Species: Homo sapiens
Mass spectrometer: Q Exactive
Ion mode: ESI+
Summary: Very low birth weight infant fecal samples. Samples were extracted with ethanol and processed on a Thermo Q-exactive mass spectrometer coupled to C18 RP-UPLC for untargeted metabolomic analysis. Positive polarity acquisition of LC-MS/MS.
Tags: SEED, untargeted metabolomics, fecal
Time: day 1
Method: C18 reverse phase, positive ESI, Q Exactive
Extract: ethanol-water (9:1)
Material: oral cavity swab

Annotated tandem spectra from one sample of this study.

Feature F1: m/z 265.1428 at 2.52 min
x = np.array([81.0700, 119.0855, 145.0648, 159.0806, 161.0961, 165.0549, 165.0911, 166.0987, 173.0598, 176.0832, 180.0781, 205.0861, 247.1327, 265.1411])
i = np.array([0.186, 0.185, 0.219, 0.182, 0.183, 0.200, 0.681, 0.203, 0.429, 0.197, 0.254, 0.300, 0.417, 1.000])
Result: Unknown.

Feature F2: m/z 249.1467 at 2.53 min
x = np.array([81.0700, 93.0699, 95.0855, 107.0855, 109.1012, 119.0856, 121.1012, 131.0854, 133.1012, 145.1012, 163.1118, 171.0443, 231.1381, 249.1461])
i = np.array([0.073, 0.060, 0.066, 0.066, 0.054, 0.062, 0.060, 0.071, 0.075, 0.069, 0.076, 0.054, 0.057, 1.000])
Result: Unassigned.

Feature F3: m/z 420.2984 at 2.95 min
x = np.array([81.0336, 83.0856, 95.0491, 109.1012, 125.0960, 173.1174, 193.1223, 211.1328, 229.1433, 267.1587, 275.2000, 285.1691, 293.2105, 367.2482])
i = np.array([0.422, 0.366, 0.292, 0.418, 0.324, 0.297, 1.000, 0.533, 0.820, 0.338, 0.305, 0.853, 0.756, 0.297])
assignment = ["C5H5O+", "C6H11+", "C6H7O+", "C8H13+", "", "C9H17O3+", "C12H17O2+", "C12H19O3+", "C12H21O4+ (C9H21NO3 lost)", "", "C18H27O2+ (C3H15NO5 lost)", "", "C18H29O3+ (C3H13NO4 lost)", "C21H35O5+ (2 H2O + NH3 lost)"]
Result: C21H42NO7+; most likely C21H38O7 as [M+NH4]+. No structure assigned.

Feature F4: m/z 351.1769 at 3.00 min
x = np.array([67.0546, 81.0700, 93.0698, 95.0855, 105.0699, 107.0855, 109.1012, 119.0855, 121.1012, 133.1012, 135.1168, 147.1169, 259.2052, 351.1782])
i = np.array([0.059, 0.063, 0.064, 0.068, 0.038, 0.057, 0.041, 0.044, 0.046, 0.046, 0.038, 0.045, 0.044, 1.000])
assignment = ["C5H7+", "C6H9+", "C7H9+", "C7H11+", "C8H9+", "C8H11+", "C8H13+", "C9H11+", "", "", "C10H15+", "C11H15+", "", "C17H28NaO6+ (precursor)"]
Result: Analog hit: a known compound | CC(=O)OC1C(O)C(C)(O)C(C=CC(=O)O)C2(C)CCCC(C)(C)C12 | [M+Na]+ | delta -26.0157 | -C2H2. 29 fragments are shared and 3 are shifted. So [M+Na]+ of C17H28O6. The formula is firmer than the structure.

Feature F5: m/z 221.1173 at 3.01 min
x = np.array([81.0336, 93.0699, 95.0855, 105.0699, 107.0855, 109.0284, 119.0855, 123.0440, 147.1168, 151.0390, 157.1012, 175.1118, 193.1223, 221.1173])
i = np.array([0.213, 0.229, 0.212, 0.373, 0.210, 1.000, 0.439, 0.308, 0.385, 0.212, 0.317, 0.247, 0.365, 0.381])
assignment = ["C5H5O+ (C8H12O2 lost)", "C7H9+ (C6H8O3 lost)", "C7H11+ (C6H6O3 lost)", "C8H9+ (C5H8O3 lost)", "C8H11+ (C5H6O3 lost)", "C6H5O2+ (C7H12O lost)", "C9H11+ (C4H6O3 lost)", "C7H7O2+ (C6H10O lost)", "C11H15+ (C2H2O3 lost)", "C8H7O3+ (C5H10 lost)", "C12H13+ (CH2O2 + H2O lost)", "C12H15O+ (CH2O2 lost)", "C12H17O2+ (CO lost)", "C13H17O3+ (precursor)"]
Result: Composition C13H17O3+; not identified further.

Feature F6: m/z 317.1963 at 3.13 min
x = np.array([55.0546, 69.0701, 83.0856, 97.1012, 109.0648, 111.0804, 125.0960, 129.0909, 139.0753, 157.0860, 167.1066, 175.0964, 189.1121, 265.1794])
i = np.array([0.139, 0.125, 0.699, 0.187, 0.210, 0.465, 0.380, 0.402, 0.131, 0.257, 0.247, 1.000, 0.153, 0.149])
assignment = ["C4H7+", "C5H9+", "C6H11+", "C7H13+", "C7H9O+", "C7H11O+", "", "C7H13O2+ (C9H16O4 lost)", "C8H11O2+ (C8H18O4 lost)", "C8H13O3+ (C8H16O3 lost)", "C10H15O2+ (C6H14O4 lost)", "C8H15O4+ (C8H14O2 lost)", "C9H17O4+ (C7H12O2 lost)", ""]
Result: C16H29O6+; most likely C16H28O6 as [M+H]+. No structure assigned.
Candidates for C16H28O6 [M+H]+, with the chance of each: O=C(O)CCCCCCCOC(=O)CCCCCCC(=O)O (in silico) 14% | CCC(CCCC(=O)O)COC(=O)CCCCCCC(=O)O (in silico) 4% | not listed 82%

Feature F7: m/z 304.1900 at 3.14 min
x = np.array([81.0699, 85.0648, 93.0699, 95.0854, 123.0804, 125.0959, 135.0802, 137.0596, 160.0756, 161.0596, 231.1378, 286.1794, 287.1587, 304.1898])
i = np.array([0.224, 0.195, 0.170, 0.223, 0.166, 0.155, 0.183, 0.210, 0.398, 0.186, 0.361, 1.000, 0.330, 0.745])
assignment = ["C6H9+", "C5H9O+", "C7H9+", "C7H11+", "", "", "", "C8H9O2+ (C10H17NO lost)", "C10H10NO+ (C8H16O2 lost)", "C10H9O2+ (C8H17NO lost)", "C15H19O2+ (C3H7NO lost)", "C18H24NO2+ (H2O lost)", "", "C18H26NO3+ (precursor)"]
Result: Composition C18H26NO3+; not identified further.

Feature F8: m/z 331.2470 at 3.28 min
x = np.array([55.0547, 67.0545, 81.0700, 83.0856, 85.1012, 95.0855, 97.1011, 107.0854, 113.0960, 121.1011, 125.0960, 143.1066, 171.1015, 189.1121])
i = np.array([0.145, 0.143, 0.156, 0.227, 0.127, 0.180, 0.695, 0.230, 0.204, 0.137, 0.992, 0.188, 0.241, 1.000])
assignment = ["C4H7+", "C5H7+", "C6H9+", "C6H11+", "C6H13+", "C7H11+", "C7H13+", "C8H11+", "C7H13O+", "", "", "C8H15O2+ (C10H20O3 lost)", "C9H15O3+ (C9H20O2 lost)", "C9H17O4+ (C9H18O lost)"]
Result: C18H35O5+; most likely C18H34O5 as [M+H]+. No structure assigned.

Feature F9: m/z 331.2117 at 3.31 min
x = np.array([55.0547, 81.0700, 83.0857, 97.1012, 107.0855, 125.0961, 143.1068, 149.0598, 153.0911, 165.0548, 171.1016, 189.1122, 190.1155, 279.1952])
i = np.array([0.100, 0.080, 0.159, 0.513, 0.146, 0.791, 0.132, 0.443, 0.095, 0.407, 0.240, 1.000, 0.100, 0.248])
assignment = ["C4H7+", "C6H9+", "C6H11+", "C7H13+", "C8H11+", "", "C8H15O2+ (C9H16O4 lost)", "C9H9O2+ (C8H22O4 lost)", "C9H13O2+ (C8H18O4 lost)", "C9H9O3+ (C8H22O3 lost)", "C9H15O3+ (C8H16O3 lost)", "C9H17O4+ (C8H14O2 lost)", "", ""]
Result: C17H31O6+; most likely C17H30O6 as [M+H]+. No structure assigned.
Candidates for C17H30O6 [M+H]+, with the chance of each: O=C(O)CCCCCCCOC(=O)CCCCCCCC(=O)O (in silico) 10% | not listed 90%

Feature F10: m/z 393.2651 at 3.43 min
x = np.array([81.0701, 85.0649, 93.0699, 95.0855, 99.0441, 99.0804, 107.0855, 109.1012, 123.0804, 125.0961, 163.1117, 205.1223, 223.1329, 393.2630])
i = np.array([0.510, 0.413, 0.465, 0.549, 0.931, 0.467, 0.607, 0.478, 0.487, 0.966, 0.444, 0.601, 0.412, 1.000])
assignment = ["C6H9+", "C5H9O+", "C7H9+", "C7H11+", "C5H7O2+", "C6H11O+", "C8H11+", "C8H13+", "", "", "C11H15O+", "C13H17O2+ (C10H20O3 lost)", "C13H19O3+ (C10H18O2 lost)", "C23H37O5+ (precursor)"]
Result: Composition C23H37O5+; not identified further.

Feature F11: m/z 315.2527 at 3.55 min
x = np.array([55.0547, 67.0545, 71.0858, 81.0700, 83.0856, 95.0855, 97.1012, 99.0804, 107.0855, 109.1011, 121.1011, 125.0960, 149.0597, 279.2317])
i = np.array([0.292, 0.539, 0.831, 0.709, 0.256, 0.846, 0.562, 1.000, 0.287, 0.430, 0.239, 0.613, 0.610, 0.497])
assignment = ["C4H7+", "C5H7+", "C5H11+", "C6H9+", "C6H11+", "C7H11+", "C7H13+", "C6H11O+", "C8H11+", "C8H13+", "", "", "", "C18H31O2+ (2 H2O lost)"]
Result: C18H35O4+; most likely C18H34O4 as [M+H]+. No structure assigned.

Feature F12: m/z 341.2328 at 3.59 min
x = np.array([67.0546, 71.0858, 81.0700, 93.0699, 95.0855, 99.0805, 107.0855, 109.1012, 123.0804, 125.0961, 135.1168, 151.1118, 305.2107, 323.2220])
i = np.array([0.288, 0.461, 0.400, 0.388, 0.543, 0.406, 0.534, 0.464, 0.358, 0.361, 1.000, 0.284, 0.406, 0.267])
assignment = ["C5H7+", "C5H11+", "C6H9+", "C7H9+", "C7H11+", "C6H11O+", "C8H11+", "C8H13+", "", "", "C10H15+", "C10H15O+ (C9H18O4 lost)", "", "C19H31O4+ (H2O lost)"]
Result: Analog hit: FA 18:3;O | [M+H]+ | delta +46.0055 | +CH2O2. 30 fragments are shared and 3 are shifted. So [M+H]+ of C19H32O5. The scaffold is a hypothesis.
